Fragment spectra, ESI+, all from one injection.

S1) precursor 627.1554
strong (>30%): 303.051 [C15H11O7+]
medium (5-30%): 304.054
weak (<5%): 85.029 153.019 229.050 257.045 303.134 305.055 465.103
Call: Quercetin 3-O-sophoroside, O=c1c(OC2OC(CO)C(O)C(O)C2OC2OC(CO)C(O)C(O)C2O)c(-c2ccc(O)c(O)c2)oc2cc(O)cc(O)c12 or a close isomer (C27H30O17, [M+H]+).
Chance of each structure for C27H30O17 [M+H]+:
- q-Gal-glu, O=c1c(OC2OC(CO)C(O)C(O)C2O)c(-c2ccc(O)c(O)c2)oc2cc(OC3OC(CO)C(O)C(O)C3O)cc(O)c12 (0.24)
- Quercetin 3-gentiobioside, O=c1c(OC2OC(COC3OC(CO)C(O)C(O)C3O)C(O)C(O)C2O)c(-c2ccc(O)c(O)c2)oc2cc(O)cc(O)c12 (0.07)
- Quercetin 3-O-sophoroside, O=c1c(OC2OC(CO)C(O)C(O)C2OC2OC(CO)C(O)C(O)C2O)c(-c2ccc(O)c(O)c2)oc2cc(O)cc(O)c12 (0.07)
- Quercetin-3,4'-O-di-beta-glucoside, O=c1c(OC2OC(CO)C(O)C(O)C2O)c(-c2ccc(OC3OC(CO)C(O)C(O)C3O)c(O)c2)oc2cc(O)cc(O)c12 (0.04)
- Quercetin 3-beta-laminaribioside, O=c1c(OC2OC(CO)C(O)C(OC3OC(CO)C(O)C(O)C3O)C2O)c(-c2ccc(O)c(O)c2)oc2cc(O)cc(O)c12 (0.04)
- not listed (0.54)

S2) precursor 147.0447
strong (>30%): 91.055 [C7H7+ loss of C2O2] 119.050 [C8H7O+ loss of CO] 147.043
medium (5-30%): 65.040 [C5H5+ loss of C4H2O2] 92.056 120.053
weak (<5%): 64.031 66.042 75.027 77.041 112.957 122.098
Call: The ion is C9H7O2+.

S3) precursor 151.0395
strong (>30%): 123.046 [C7H7O2+ loss of CO] 151.038
medium (5-30%): 67.055 [C5H7+ loss of C3O3] 69.002 77.042 79.054 [C6H7+ loss of C2O3] 97.064 105.034 [C7H5O+ loss of CH2O2] 106.067 107.052 107.077 123.114 124.046 124.966 133.026
weak (<5%): 68.991 70.945 133.069
Call: The ion is C8H7O3+.

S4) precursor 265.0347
strong (>30%): 105.034 [C7H5O+] 123.045 133.029 [C8H5O2+] 135.044 [C8H7O2+] 161.023 [C9H5O3+] 163.040 [C9H7O3+]
medium (5-30%): 67.054 77.039 [C6H5+] 87.008 [C3H3O3+] 89.039 [C7H5+] 95.051 117.033 134.032 147.044 [C9H7O2+] 151.039 [C8H7O3+] 162.027 179.035 [C9H7O4+ loss of C3H2O3] 181.049
Call: Likely formula C12H8O7 ([M+H]+, ion C12H9O7+).

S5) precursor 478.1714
strong (>30%): 137.060 [C8H9O2+] 163.040 [C9H7O3+]
medium (5-30%): 89.039 [C7H5+] 117.034 [C8H5O+] 135.045 [C8H7O2+] 145.029 [C9H5O2+] 154.086 [C8H12NO2+] 164.044
weak (<5%): 81.034 91.055 [C7H7+] 107.048 119.050 [C8H7O+] 122.060 138.065 163.101 307.083 478.171 [C23H28NO10+ (precursor)]
Call: The ion is C23H28NO10+.

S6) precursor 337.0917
strong (>30%): 117.034 [C8H5O+] 135.045 [C8H7O2+] 145.029 [C9H5O2+] 147.045 [C9H7O2+] 163.040 [C9H7O3+]
medium (5-30%): 89.039 [C7H5+] 91.055 [C7H7+] 107.050 [C7H7O+] 119.050 [C8H7O+] 164.043
weak (<5%): 77.040 [C6H5+] 79.055 95.049 [C6H7O+] 118.038 136.048 146.033 148.049
Call: Likely formula C16H16O8 ([M+H]+, ion C16H17O8+).
Chance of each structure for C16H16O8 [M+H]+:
- Dactylifric acid, O=C(C=Cc1ccc(O)c(O)c1)OC1C=C(C(=O)O)CC(O)C1O (0.14)
- 3-Caffeoylquinic acid lactone, O=C(C=Cc1ccc(O)c(O)c1)OC1CC2(O)CC(OC2=O)C1O (0.09)
- 4-o-caffeoylshikimic acid, O=C(C=Cc1ccc(O)c(O)c1)OC1C(O)C=C(C(=O)O)CC1O (0.07)
- O=C(C=Cc1ccc(O)c(O)c1)OC12CC(O)C(O)C(C1)OC2=O (0.05)
- not listed (0.65)

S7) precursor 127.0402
strong (>30%): 127.039 [C6H7O3+ (precursor)]
weak (<5%): 53.039 [C4H5+ loss of C2H2O3] 71.013 [C3H3O2+ loss of C3H4O] 81.034 [C5H5O+ loss of CH2O2] 93.957 109.029 [C6H5O2+ loss of H2O] 110.033 113.966
Call: The ion is C6H7O3+. May be an in-source fragment.

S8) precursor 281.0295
strong (>30%): 77.040 [C6H5+] 89.040 [C7H5+] 105.034 [C7H5O+] 117.034 [C8H5O+] 133.030 [C8H5O2+] 134.036 [C8H6O2+•] 135.044 [C8H7O2+] 163.040 [C9H7O3+]
medium (5-30%): 78.045 91.054 106.041 [C7H6O+•] 107.050 123.044 145.029 [C9H5O2+] 147.044 [C9H7O2+] 161.024 [C9H5O3+] 179.034 [C9H7O4+] 202.051
Call: The ion is C12H9O8+.

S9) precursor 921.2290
strong (>30%): 163.040 [C9H7O3+] 303.051 [C15H11O7+]
medium (5-30%): 164.043 181.050 [C9H9O4+] 304.054 307.082 [C15H15O7+] 325.092 [C15H17O8+] 465.103 [C21H21O12+]
weak (<5%): 135.045 145.030 [C9H5O2+] 163.101 303.134 305.057 435.093 466.105
Call: The ion is C41H45O24+. Likely class: Flavonoids.

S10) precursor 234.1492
strong (>30%): 91.055 [C7H7+] 101.041 103.056 [C8H7+] 115.055 [C9H7+] 123.044 [C7H7O2+] 127.053 128.062 [C10H8+•] 129.070 [C10H9+] 147.046 [C9H7O2+ loss of C5H13N] 147.075 148.049 149.061 [C9H9O2+ loss of C5H11N] 161.060 [C10H9O2+ loss of C4H11N] 162.067 164.070 175.077 [C11H11O2+ loss of C3H9N] 217.119 234.150 [C14H20NO2+ (precursor)]
Call: The ion is C14H20NO2+.

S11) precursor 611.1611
strong (>30%): 465.104 [C21H21O12+] 611.162 [C27H31O16+ (precursor)]
medium (5-30%): 147.045 [C9H7O2+] 163.040 [C9H7O3+] 279.094 287.058 [C15H11O6+] 303.051 [C15H11O7+] 408.181 [C21H28O8+•] 420.187 449.109 [C21H21O11+] 466.107 581.151 [C26H29O15+ loss of CH2O]
weak (<5%): 96.962 130.968 224.129 287.081 409.183 582.155
Call: The ion is C27H31O16+.

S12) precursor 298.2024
strong (>30%): 91.055 [C7H7+] 93.071 [C7H9+] 100.076 [C5H10NO+] 107.086 [C8H11+] 146.082 [C6H12NO3+]
medium (5-30%): 67.055 [C5H7+] 77.039 79.055 [C6H7+] 81.070 [C6H9+] 82.066 94.074 95.086 [C7H11+] 105.071 108.090 135.117 [C10H15+] 147.085 298.202 [C16H28NO4+ (precursor)]
weak (<5%): 101.080
Call: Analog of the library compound (CCCCCCCCCC(=O)N=C(C(=O)O)C(C)C); mass difference +27.9949, +CO. Formula C16H27NO4, [M+H]+. The link is tentative.

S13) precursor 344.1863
strong (>30%): 58.066 [C3H8N+] 137.060 [C8H9O2+] 143.050 [C10H7O+] 175.077 [C11H11O2+] 344.186 [C20H26NO4+ (precursor)]
medium (5-30%): 91.056 115.054 [C9H7+] 122.037 [C7H6O2+•] 138.063 144.056 147.044 [C9H7O2+] 151.076 [C9H11O2+] 177.093 [C11H13O2+] 178.084 179.088 [C14H11+] 192.102 [C11H14NO2+] 299.130 [C18H19O4+ loss of C2H7N] 301.143
Call: The ion is C20H26NO4+.

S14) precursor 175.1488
strong (>30%): 91.055 [C7H7+ loss of C6H12] 105.070 [C8H9+ loss of C5H10] 119.086 [C9H11+ loss of C4H8] 131.087 [C10H11+ loss of C3H8] 133.102 [C10H13+ loss of C3H6] 175.149 [C13H19+ (precursor)]
medium (5-30%): 69.071 [C5H9+] 81.071 [C6H9+ loss of C7H10] 89.039 [C7H5+ loss of C6H14] 93.070 [C7H9+ loss of C6H10] 95.086 [C7H11+ loss of C6H8] 107.086 [C8H11+ loss of C5H8] 117.034 117.070 [C9H9+ loss of C4H10] 120.091 145.102 [C11H13+ loss of C2H6] 146.109 [C11H14+•] 147.117 [C11H15+ loss of C2H4]
Call: The ion is C13H19+.

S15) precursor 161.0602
strong (>30%): 77.040 [C6H5+ loss of C4H4O2] 89.040 [C7H5+ loss of C3H4O2] 103.055 [C8H7+ loss of C2H2O2] 105.070 [C8H9+ loss of C2O2] 115.055 [C9H7+ loss of CH2O2]
medium (5-30%): 79.056 [C6H7+ loss of C4H2O2] 90.045 91.053 106.074 107.053 117.034 [C8H5O+ loss of C2H4O] 118.043 131.050 [C9H7O+ loss of CH2O] 133.064 135.045 [C8H7O2+ loss of C2H2] 145.028 [C9H5O2+ loss of CH4] 161.061 [C10H9O2+ (precursor)]
weak (<5%): 104.062
Call: The ion is C10H9O2+.

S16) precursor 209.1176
strong (>30%): 77.040 [C6H5+] 79.055 [C6H7+] 91.055 [C7H7+] 93.072 105.070 [C8H9+] 107.050 [C7H7O+] 107.085 [C8H11+] 121.103 [C9H13+ loss of C3H4O3] 131.086 [C10H11+ loss of C2H6O3] 145.102 [C11H13+ loss of CH2O2 + H2O] 149.097 [C10H13O+ loss of C2H4O2]
medium (5-30%): 67.055 [C5H7+] 95.049 [C6H7O+] 117.071 [C9H9+ loss of C3H8O3] 121.065 [C8H9O+ loss of C4H8O2] 163.112 [C11H15O+ loss of CH2O2] 191.107 [C12H15O2+ loss of H2O] 209.117 [C12H17O3+ (precursor)]
Call: The ion is C12H17O3+.

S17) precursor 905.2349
strong (>30%): 287.056 [C15H11O6+] 342.171 [C17H26O7+•] 905.235 [C41H45O23+ (precursor)]
medium (5-30%): 96.962 118.087 130.968 147.045 [C9H7O2+] 158.962 163.040 [C9H7O3+] 224.129 279.095 288.059 325.092 [C15H17O8+] 343.173 449.108 [C21H21O11+] 450.112 480.081 743.199 [C39H35O15+]
Call: The ion is C41H45O23+.
Chance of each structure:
- O=C(C=Cc1ccc(O)c(O)c1)OCC1OC(OC2C(Oc3c(-c4ccc(O)cc4)oc4cc(OC5OC(CO)C(O)C(O)C5O)cc(O)c4c3=O)OCC(O)C2O)C(O)C(O)C1O as [M+H]+ (0.13)
- O=C(C=Cc1ccc(O)c(O)c1)OC1C(OC2C(Oc3c(-c4ccc(O)cc4)oc4cc(OC5OC(CO)C(O)C(O)C5O)cc(O)c4c3=O)OCC(O)C2O)OC(CO)C(O)C1O as [M+H]+ (0.04)
- O=C(C=Cc1ccc(O)c(O)c1)OCC1OC(Oc2cc3c(OC4OC(CO)C(O)C(O)C4O)cc(O)cc3[o+]c2-c2ccc(O)c(O)c2)C(OC2OCC(O)C(O)C2O)C(O)C1O as [M]+ (in silico) (0.03)
- not listed (0.80)

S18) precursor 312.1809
strong (>30%): 93.070 [C7H9+] 100.077 [C5H10NO+] 121.102 [C9H13+] 146.082 [C6H12NO3+]
medium (5-30%): 75.045 [C3H7O2+] 77.039 [C6H5+] 79.056 [C6H7+] 81.070 [C6H9+] 82.066 [C5H8N+] 91.055 [C7H7+] 94.074 105.070 [C8H9+] 111.081 [C7H11O+] 128.071 [C6H10NO2+] 133.029 [C8H5O2+] 147.085 312.182 [C16H26NO5+ (precursor)]
weak (<5%): 144.066 [C6H10NO3+]
Call: Likely formula C16H25NO5 ([M+H]+, ion C16H26NO5+).

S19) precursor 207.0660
strong (>30%): 91.055 [C7H7+] 119.050 [C8H7O+ loss of C3H4O3] 147.045 [C9H7O2+ loss of C2H4O2] 149.097 161.060 [C10H9O2+ loss of CH2O2]
medium (5-30%): 79.055 [C6H7+] 89.038 [C7H5+] 93.072 105.073 107.050 [C7H7O+] 118.042 [C8H6O+•] 121.065 [C8H9O+ loss of C3H2O3] 131.085 146.039 149.022 175.043 192.043 [C10H8O4+•] 207.066 [C11H11O4+ (precursor)]
Call: The ion is C11H11O4+.

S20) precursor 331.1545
strong (>30%): 91.055 [C7H7+] 137.060 [C8H9O2+] 151.076 [C9H11O2+] 165.071 [C13H9+] 178.079 [C14H10+•] 195.082 [C14H11O+] 227.108 [C15H15O2+]
medium (5-30%): 119.050 [C8H7O+] 122.036 [C7H6O2+•] 129.070 [C10H9+] 152.063 [C12H8+•] 153.071 [C12H9+] 161.059 167.084 181.066 [C13H9O+] 189.092 [C12H13O2+] 197.060 [C13H9O2+] 210.067 [C14H10O2+•]
Call: Likely formula C19H22O5 ([M+H]+, ion C19H23O5+).
